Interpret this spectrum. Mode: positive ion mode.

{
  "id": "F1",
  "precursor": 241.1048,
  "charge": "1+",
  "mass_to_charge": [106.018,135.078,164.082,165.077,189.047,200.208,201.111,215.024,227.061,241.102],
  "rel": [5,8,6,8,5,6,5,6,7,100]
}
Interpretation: C10H18NaO5+; most likely C10H18O5 as [M+Na]+. No structure assigned. This ion alone may not settle the call. Confidence 0.92. It comes off at 2.8 min.
Peak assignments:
- 135.078: C7H12NaO+ (C3H6O4 lost)
- 165.077: C6H13O5+ (C4H5Na lost)
- 241.102: C10H18NaO5+ precursor

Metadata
Organism: Homo sapiens
MS platform: maXis
Study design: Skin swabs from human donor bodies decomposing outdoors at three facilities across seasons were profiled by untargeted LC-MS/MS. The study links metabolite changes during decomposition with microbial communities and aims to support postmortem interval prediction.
Sample metadata: clinical group: deceased; extract: 80% methanol; method: reverse phase C18, positive ESI, maXis II; treatment: decomposition of donor body outdoors; material: skin swab
Data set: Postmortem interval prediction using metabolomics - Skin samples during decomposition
